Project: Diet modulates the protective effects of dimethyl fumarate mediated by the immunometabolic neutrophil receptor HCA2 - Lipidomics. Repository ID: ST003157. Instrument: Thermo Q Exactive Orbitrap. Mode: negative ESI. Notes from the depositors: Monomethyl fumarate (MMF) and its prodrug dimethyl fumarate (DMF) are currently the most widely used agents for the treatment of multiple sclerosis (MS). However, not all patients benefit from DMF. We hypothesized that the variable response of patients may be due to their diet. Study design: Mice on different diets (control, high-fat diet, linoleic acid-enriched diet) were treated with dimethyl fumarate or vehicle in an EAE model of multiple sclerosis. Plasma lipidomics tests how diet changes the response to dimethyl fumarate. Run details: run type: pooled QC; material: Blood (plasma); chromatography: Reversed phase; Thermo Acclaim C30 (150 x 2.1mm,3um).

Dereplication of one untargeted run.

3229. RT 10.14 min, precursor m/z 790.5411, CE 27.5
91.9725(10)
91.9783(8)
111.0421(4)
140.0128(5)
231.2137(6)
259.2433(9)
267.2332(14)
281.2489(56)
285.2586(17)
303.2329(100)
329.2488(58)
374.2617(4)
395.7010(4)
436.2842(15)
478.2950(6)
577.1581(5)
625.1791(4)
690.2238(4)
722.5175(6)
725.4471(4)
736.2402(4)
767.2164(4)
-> [M-H]- of PE 18:1_22:5, C45H78NO8P (rule-based lipid annotation). Double-bond positions are not determined.
Peak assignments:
  722.5175 = C41H73NO7P- (C4H4O lost)
  478.2950 = C23H45NO7P-
  329.2488 = C22H33O2-
  303.2329 = C20H31O2-
  285.2586 = C21H33-
  281.2489 = C18H33O2-
  267.2332 = C17H31O2-
  259.2433 = C19H31-
  231.2137 = C17H27-
  140.0128 = C2H7NO4P-

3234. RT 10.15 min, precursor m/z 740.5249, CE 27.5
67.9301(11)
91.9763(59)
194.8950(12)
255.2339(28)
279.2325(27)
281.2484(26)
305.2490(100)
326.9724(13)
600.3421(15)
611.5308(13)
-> Likely formula C41H76NO8P ([M-H]-, ion C41H75NO8P-).
Peak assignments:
  305.2490 = C20H33O2-
  281.2484 = C18H33O2-
  279.2325 = C18H31O2-
  255.2339 = C16H31O2-

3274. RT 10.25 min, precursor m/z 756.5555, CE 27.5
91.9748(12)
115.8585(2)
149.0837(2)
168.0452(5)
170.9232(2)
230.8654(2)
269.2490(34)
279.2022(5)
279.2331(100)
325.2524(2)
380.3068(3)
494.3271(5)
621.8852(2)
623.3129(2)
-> Likely formula C42H80NO8P ([M-H]-, ion C42H79NO8P-).
Peak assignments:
  494.3271 = C24H49NO7P-
  279.2331 = C18H31O2-
  269.2490 = C17H33O2-
  168.0452 = C11H6NO-

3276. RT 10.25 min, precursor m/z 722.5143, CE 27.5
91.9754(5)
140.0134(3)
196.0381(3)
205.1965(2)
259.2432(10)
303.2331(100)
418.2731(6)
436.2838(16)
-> Likely formula C41H74NO7P ([M-H]-, ion C41H73NO7P-). Class: Glycerophospholipids.
Peak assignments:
  436.2838 = C21H43NO6P-
  418.2731 = C21H41NO5P-
  303.2331 = C20H31O2-
  259.2432 = C19H31-

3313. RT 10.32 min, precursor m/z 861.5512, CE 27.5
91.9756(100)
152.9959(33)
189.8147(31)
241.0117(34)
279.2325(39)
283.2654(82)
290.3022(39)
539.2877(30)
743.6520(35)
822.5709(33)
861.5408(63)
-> [M-H]- of PI 18:0_18:2, C45H83O13P (rule-based lipid annotation). Chain lengths come from the fragments; sn-positions and double-bond positions are open.
Peak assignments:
  283.2654 = C18H35O2-
  279.2325 = C18H31O2-
  241.0117 = C6H10O8P-
  152.9959 = C3H6O5P-

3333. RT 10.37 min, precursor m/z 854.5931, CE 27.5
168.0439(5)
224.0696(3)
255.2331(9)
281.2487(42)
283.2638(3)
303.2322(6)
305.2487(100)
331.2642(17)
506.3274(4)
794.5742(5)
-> phosphatidylcholine; PC 18:1_20:3; C46H84NO8P; [M+HCOO]-.
Peak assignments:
  794.5742 = C45H81NO8P- (C2H4O2 lost)
  506.3274 = C25H49NO7P-
  331.2642 = C22H35O2-
  305.2487 = C20H33O2-
  303.2322 = C20H31O2-
  281.2487 = C18H33O2-
  255.2331 = C16H31O2-
  168.0439 = C4H11NO4P-

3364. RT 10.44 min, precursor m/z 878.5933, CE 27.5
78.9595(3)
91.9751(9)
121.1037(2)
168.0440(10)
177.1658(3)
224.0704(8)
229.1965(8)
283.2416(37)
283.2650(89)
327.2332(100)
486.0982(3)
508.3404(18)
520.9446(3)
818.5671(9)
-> Fragments are those of a phosphatidylcholine. Mass fits PC 18:0_22:6, C48H84NO8P, as [M+HCOO]-. Double-bond positions are not determined.
Peak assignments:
  818.5671 = C47H81NO8P- (C2H4O2 lost)
  508.3404 = C25H51NO7P-
  283.2650 = C18H35O2-
  283.2416 = C21H31-
  229.1965 = C17H25-
  224.0704 = C7H15NO5P-
  168.0440 = C4H11NO4P-

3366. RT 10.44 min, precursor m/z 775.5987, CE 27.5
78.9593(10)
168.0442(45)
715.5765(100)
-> sphingomyelin; SM 36:1;O2; C41H83N2O6P; [M+HCOO]-. Sum composition; the individual chains are not resolved.
Peak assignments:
  715.5765 = C40H80N2O6P- (C2H4O2 lost)
  168.0442 = C4H11NO4P-
  78.9593 = O3P-

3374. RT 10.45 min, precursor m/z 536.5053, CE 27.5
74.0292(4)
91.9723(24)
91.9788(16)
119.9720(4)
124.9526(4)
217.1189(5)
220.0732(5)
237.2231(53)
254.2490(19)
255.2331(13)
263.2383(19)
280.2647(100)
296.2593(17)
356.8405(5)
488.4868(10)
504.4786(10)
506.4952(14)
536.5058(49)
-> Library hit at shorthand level: Cer 34:1;O2 | C34H67NO3 | [M-H]-. Sum composition; the individual chains are not resolved.
Peak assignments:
  536.5058 = C34H66NO3- (precursor)
  506.4952 = C33H64NO2- (CH2O lost)
  504.4786 = C33H62NO2- (CH4O lost)
  488.4868 = C33H62NO- (CH4O2 lost)
  296.2593 = C18H34NO2-
  280.2647 = C18H34NO-
  263.2383 = C18H31O-
  255.2331 = C16H31O2-
  254.2490 = C16H32NO-
  237.2231 = C16H29O-

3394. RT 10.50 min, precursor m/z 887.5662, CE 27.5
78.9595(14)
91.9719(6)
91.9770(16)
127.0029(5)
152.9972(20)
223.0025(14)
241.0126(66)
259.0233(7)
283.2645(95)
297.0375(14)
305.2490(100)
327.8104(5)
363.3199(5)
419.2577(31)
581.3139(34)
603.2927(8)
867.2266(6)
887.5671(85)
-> Head-group and chain ions give phosphatidylinositol: PI 18:0_20:3, C47H85O13P, [M-H]-. Double-bond positions are not determined.
Peak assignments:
  887.5671 = C47H84O13P- (precursor)
  603.2927 = C29H48O11P-
  581.3139 = C27H50O11P-
  305.2490 = C20H33O2-
  283.2645 = C18H35O2-
  259.0233 = C6H12O9P-
  241.0126 = C6H10O8P-
  223.0025 = C6H8O7P-
  152.9972 = C3H6O5P-
  127.0029 = C5H3O4-
  78.9595 = O3P-

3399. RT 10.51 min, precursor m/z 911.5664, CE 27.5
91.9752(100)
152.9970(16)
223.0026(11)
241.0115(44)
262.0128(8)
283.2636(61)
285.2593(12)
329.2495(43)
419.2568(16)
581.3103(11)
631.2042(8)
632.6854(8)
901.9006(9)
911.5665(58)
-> [M-H]- of PI 18:0_22:5, C49H85O13P (rule-based lipid annotation).
Peak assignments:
  911.5665 = C49H84O13P- (precursor)
  581.3103 = C27H50O11P-
  419.2568 = C21H40O6P-
  329.2495 = C22H33O2-
  285.2593 = C21H33-
  283.2636 = C18H35O2-
  241.0115 = C6H10O8P-
  152.9970 = C3H6O5P-

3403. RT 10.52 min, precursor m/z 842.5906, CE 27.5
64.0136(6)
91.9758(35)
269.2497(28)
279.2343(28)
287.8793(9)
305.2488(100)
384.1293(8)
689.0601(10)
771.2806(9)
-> Best ion formula, uncertain: C46H85NO10P-.
Peak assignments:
  305.2488 = C20H33O2-
  279.2343 = C18H31O2-
  269.2497 = C17H33O2-

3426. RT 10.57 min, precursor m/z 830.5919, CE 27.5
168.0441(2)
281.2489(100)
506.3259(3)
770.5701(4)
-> [M+HCOO]- of PC 18:1_18:1, C44H84NO8P (rule-based lipid annotation). Double-bond positions are not determined.
Peak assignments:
  281.2489 = C18H33O2-

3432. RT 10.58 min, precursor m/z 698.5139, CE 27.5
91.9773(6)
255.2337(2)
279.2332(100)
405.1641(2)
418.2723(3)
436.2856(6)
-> Likely formula C39H74NO7P ([M-H]-, ion C39H73NO7P-). Class: Glycerophospholipids.
Peak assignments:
  436.2856 = C21H43NO6P-
  279.2332 = C18H31O2-

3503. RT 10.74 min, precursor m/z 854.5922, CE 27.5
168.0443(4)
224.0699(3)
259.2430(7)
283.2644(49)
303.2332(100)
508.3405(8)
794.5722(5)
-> Level 3: PC 18:0_20:4 | C46H84NO8P | [M+HCOO]-.
Peak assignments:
  794.5722 = C45H81NO8P- (C2H4O2 lost)
  508.3405 = C25H51NO7P-
  303.2332 = C20H31O2-
  283.2644 = C18H35O2-
  259.2430 = C19H31-

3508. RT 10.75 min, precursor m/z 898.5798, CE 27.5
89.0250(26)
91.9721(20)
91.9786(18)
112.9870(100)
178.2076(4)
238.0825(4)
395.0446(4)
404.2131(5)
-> Composition C46H86NNaO12P-; not identified further. This ion alone may not settle the call.
Peak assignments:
  238.0825 = C6H18NNaO5P-
  112.9870 = C2H2NaO4-
  89.0250 = C3H5O3-

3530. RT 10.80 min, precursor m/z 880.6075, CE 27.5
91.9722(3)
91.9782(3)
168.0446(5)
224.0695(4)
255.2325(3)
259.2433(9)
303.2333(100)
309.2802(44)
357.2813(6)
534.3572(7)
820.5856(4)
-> PC 20:1_20:4, C48H86NO8P, [M+HCOO]-; phosphatidylcholine by its class-specific fragments. Double-bond positions are not determined.
Peak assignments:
  534.3572 = C27H53NO7P-
  357.2813 = C24H37O2-
  309.2802 = C20H37O2-
  303.2333 = C20H31O2-
  259.2433 = C19H31-

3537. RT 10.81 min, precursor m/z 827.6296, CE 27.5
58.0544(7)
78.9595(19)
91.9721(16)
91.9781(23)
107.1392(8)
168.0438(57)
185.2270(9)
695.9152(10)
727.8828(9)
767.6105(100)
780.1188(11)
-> Fragments are those of a sphingomyelin. Mass fits SM 40:3;O2, C45H87N2O6P, as [M+HCOO]-. Only the total of carbons and double bonds is known.
Peak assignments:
  767.6105 = C44H84N2O6P- (C2H4O2 lost)
  185.2270 = C13H29-
  168.0438 = C4H11NO4P-
  78.9595 = O3P-
